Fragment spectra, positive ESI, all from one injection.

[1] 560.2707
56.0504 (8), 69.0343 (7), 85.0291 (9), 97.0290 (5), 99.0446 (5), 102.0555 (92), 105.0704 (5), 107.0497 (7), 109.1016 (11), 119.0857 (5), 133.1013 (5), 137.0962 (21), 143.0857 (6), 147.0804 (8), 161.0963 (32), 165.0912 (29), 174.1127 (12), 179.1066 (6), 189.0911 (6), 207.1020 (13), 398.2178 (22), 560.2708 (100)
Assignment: Best ion formula, uncertain: C26H42NO12+. (p = 0.83). Energy setting: 27.5.
Assigned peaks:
- 560.2708 = C26H42NO12+ precursor
- 398.2178 = C20H32NO7+
- 207.1020 = C12H15O3+
- 189.0911 = C12H13O2+
- 179.1066 = C11H15O2+
- 174.1127 = C8H16NO3+
- 165.0912 = C10H13O2+
- 161.0963 = C11H13O+
- 147.0804 = C10H11O+
- 143.0857 = C11H11+
- 137.0962 = C9H13O+
- 133.1013 = C10H13+
- 119.0857 = C9H11+
- 109.1016 = C8H13+
- 107.0497 = C7H7O+
- 105.0704 = C8H9+
- 102.0555 = C4H8NO2+
- 99.0446 = C5H7O2+
- 97.0290 = C5H5O2+
- 85.0291 = C4H5O2+
- 69.0343 = C4H5O+
- 56.0504 = C3H6N+

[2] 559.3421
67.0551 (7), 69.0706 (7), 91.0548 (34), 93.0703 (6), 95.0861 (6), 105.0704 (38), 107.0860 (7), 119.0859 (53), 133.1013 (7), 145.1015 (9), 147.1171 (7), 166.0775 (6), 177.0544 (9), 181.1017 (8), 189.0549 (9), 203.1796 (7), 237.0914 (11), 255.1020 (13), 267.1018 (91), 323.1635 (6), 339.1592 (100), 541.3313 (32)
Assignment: The ion is C36H47O5+. (p = 0.93). Energy setting: 27.5.
Assigned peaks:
- 541.3313 = C36H45O4+ (H2O lost)
- 339.1592 = C21H23O4+
- 267.1018 = C17H15O3+
- 255.1020 = C16H15O3+
- 237.0914 = C16H13O2+
- 203.1796 = C15H23+
- 189.0549 = C11H9O3+
- 181.1017 = C14H13+
- 177.0544 = C10H9O3+
- 147.1171 = C11H15+
- 145.1015 = C11H13+
- 133.1013 = C10H13+
- 119.0859 = C9H11+
- 107.0860 = C8H11+
- 105.0704 = C8H9+
- 95.0861 = C7H11+
- 93.0703 = C7H9+
- 91.0548 = C7H7+
- 69.0706 = C5H9+
- 67.0551 = C5H7+

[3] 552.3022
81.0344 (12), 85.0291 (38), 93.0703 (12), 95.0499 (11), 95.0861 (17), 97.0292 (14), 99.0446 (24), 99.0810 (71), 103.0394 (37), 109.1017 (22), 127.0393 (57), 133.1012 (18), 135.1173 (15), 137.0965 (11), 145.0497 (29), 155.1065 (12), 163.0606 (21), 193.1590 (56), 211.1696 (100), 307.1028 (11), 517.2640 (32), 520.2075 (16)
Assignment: C25H46NO12+; most likely C25H42O12 as [M+NH4]+. No structure assigned. (p = 0.97). Energy setting: 27.5.
Assigned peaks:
- 517.2640 = C25H41O11+ (H2O + NH3 lost)
- 307.1028 = C12H19O9+
- 211.1696 = C13H23O2+
- 193.1590 = C13H21O+
- 163.0606 = C6H11O5+
- 155.1065 = C9H15O2+
- 145.0497 = C6H9O4+
- 137.0965 = C9H13O+
- 135.1173 = C10H15+
- 133.1012 = C10H13+
- 127.0393 = C6H7O3+
- 109.1017 = C8H13+
- 103.0394 = C4H7O3+
- 99.0810 = C6H11O+
- 99.0446 = C5H7O2+
- 97.0292 = C5H5O2+
- 95.0861 = C7H11+
- 95.0499 = C6H7O+
- 93.0703 = C7H9+
- 85.0291 = C4H5O2+
- 81.0344 = C5H5O+

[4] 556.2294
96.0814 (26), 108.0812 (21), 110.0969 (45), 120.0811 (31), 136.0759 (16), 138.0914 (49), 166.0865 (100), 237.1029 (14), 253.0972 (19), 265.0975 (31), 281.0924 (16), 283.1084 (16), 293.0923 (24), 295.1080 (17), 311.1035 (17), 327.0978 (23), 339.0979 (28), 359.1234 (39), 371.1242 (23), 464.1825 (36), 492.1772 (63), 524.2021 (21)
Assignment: C28H34N3O9+; most likely C28H33N3O9 as [M+H]+. No structure assigned. (p = 0.94). Energy setting: 27.5.
Assigned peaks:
- 524.2021 = C27H30N3O8+ (CH4O lost)
- 492.1772 = C26H26N3O7+ (C2H8O2 lost)
- 464.1825 = C25H26N3O6+ (C3H8O3 lost)
- 371.1242 = C19H19N2O6+
- 359.1234 = C18H19N2O6+
- 339.0979 = C18H15N2O5+
- 327.0978 = C17H15N2O5+
- 311.1035 = C17H15N2O4+
- 295.1080 = C17H15N2O3+
- 293.0923 = C17H13N2O3+
- 283.1084 = C16H15N2O3+
- 281.0924 = C16H13N2O3+
- 265.0975 = C16H13N2O2+
- 253.0972 = C15H13N2O2+
- 237.1029 = C15H13N2O+
- 166.0865 = C9H12NO2+
- 138.0914 = C8H12NO+
- 136.0759 = C8H10NO+
- 120.0811 = C8H10N+
- 110.0969 = C7H12N+
- 108.0812 = C7H10N+
- 96.0814 = C6H10N+

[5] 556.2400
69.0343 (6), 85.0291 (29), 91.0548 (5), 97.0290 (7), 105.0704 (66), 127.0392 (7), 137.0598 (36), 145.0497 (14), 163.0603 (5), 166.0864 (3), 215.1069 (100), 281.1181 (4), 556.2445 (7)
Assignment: C26H38NO12+; most likely C26H34O12 as [M+NH4]+. No structure assigned. (p = 1.00). Energy setting: 27.5.
Assigned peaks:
- 556.2445 = C26H38NO12+ precursor
- 215.1069 = C14H15O2+
- 163.0603 = C6H11O5+
- 145.0497 = C6H9O4+
- 137.0598 = C8H9O2+
- 127.0392 = C6H7O3+
- 105.0704 = C8H9+
- 97.0290 = C5H5O2+
- 91.0548 = C7H7+
- 85.0291 = C4H5O2+
- 69.0343 = C4H5O+
Chance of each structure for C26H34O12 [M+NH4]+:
- OCC1OC(Oc2cc(CCc3ccccc3)cc(OC3OC(CO)C(O)C(O)C3O)c2)C(O)C(O)C1O (in silico) 0.16
- not listed 0.84

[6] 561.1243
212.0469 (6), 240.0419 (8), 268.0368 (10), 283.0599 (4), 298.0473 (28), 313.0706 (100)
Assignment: C26H25O14+; most likely C26H24O14 as [M+H]+. No structure assigned. (p = 0.98). Energy setting: 27.5.
Assigned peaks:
- 313.0706 = C17H13O6+
- 298.0473 = C16H10O6+•
Chance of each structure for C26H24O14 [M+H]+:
- COc1cc2c(=O)c(-c3ccc4c(c3)OCO4)coc2cc1OC1OC(COC(=O)CC(=O)O)C(O)C(O)C1O (in silico) 0.17
- not listed 0.83

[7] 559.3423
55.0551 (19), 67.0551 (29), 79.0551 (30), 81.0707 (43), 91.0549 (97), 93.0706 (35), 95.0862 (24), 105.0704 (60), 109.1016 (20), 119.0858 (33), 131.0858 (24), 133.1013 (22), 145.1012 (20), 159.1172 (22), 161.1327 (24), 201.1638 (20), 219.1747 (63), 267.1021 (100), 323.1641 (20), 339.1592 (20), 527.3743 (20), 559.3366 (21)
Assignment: The ion is C36H47O5+. (p = 0.93). Energy setting: 27.5.
Assigned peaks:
- 559.3366 = C36H47O5+ precursor
- 339.1592 = C21H23O4+
- 323.1641 = C21H23O3+
- 267.1021 = C17H15O3+
- 219.1747 = C15H23O+
- 201.1638 = C15H21+
- 161.1327 = C12H17+
- 159.1172 = C12H15+
- 145.1012 = C11H13+
- 133.1013 = C10H13+
- 131.0858 = C10H11+
- 119.0858 = C9H11+
- 109.1016 = C8H13+
- 105.0704 = C8H9+
- 95.0862 = C7H11+
- 93.0706 = C7H9+
- 91.0549 = C7H7+
- 81.0707 = C6H9+
- 79.0551 = C6H7+
- 67.0551 = C5H7+
- 55.0551 = C4H7+

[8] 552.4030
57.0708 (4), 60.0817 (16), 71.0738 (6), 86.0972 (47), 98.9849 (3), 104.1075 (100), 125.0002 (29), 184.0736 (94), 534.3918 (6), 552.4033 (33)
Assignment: Lipid: LPC 20:0 (C28H58NO7P, [M+H]+). Energy setting: 27.5.
Assigned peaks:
- 552.4033 = C28H59NO7P+ precursor
- 534.3918 = C28H57NO6P+ (H2O lost)
- 184.0736 = C5H15NO4P+
- 125.0002 = C2H6O4P+
- 104.1075 = C5H14NO+
- 86.0972 = C5H12N+
- 60.0817 = C3H10N+

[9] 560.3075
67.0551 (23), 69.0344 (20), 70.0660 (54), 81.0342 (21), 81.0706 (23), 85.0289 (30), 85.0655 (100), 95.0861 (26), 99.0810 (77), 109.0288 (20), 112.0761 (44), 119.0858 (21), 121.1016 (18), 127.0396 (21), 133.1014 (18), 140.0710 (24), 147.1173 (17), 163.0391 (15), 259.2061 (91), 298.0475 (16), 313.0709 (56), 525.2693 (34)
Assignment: The ion is C27H46NO11+. (p = 1.00). Energy setting: 27.5.
Assigned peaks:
- 525.2693 = C27H41O10+ (H2O + NH3 lost)
- 298.0475 = C16H10O6+•
- 259.2061 = C18H27O+
- 163.0391 = C9H7O3+
- 147.1173 = C11H15+
- 133.1014 = C10H13+
- 127.0396 = C6H7O3+
- 121.1016 = C9H13+
- 119.0858 = C9H11+
- 109.0288 = C6H5O2+
- 99.0810 = C6H11O+
- 95.0861 = C7H11+
- 85.0655 = C5H9O+
- 85.0289 = C4H5O2+
- 81.0706 = C6H9+
- 81.0342 = C5H5O+
- 69.0344 = C4H5O+
- 67.0551 = C5H7+

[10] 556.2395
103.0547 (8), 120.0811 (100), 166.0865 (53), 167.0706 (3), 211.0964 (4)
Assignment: Formula only (level 4): ion C26H38NO12+; adduct uncertain. Energy setting: 27.5.
Assigned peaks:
- 166.0865 = C9H12NO2+
- 103.0547 = C8H7+

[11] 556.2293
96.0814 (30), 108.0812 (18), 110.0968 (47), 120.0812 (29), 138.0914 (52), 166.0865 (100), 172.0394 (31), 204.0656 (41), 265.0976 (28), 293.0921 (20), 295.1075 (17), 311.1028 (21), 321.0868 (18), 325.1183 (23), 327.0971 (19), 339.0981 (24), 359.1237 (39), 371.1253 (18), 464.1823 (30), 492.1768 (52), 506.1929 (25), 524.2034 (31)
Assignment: C28H34N3O9+; most likely C28H33N3O9 as [M+H]+. No structure assigned. Likely class: Tetrapyrroles and derivatives. (p = 0.92). Energy setting: 27.5.
Assigned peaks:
- 524.2034 = C27H30N3O8+ (CH4O lost)
- 506.1929 = C27H28N3O7+ (CH6O2 lost)
- 492.1768 = C26H26N3O7+ (C2H8O2 lost)
- 464.1823 = C25H26N3O6+ (C3H8O3 lost)
- 371.1253 = C19H19N2O6+
- 359.1237 = C18H19N2O6+
- 339.0981 = C18H15N2O5+
- 327.0971 = C17H15N2O5+
- 325.1183 = C18H17N2O4+
- 321.0868 = C18H13N2O4+
- 311.1028 = C17H15N2O4+
- 295.1075 = C17H15N2O3+
- 293.0921 = C17H13N2O3+
- 265.0976 = C16H13N2O2+
- 204.0656 = C11H10NO3+
- 172.0394 = C10H6NO2+
- 166.0865 = C9H12NO2+
- 138.0914 = C8H12NO+
- 120.0812 = C8H10N+
- 110.0968 = C7H12N+
- 108.0812 = C7H10N+
- 96.0814 = C6H10N+

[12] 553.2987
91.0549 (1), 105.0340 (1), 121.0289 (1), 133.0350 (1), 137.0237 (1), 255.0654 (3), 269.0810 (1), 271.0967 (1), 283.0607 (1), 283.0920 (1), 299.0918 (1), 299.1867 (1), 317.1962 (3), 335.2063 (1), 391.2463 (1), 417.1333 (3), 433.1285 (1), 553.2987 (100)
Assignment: Not annotated. Energy setting: 27.5.

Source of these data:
Organism listed for the study: Amorpha fruticosa
Acquired on: Q Exactive
Study: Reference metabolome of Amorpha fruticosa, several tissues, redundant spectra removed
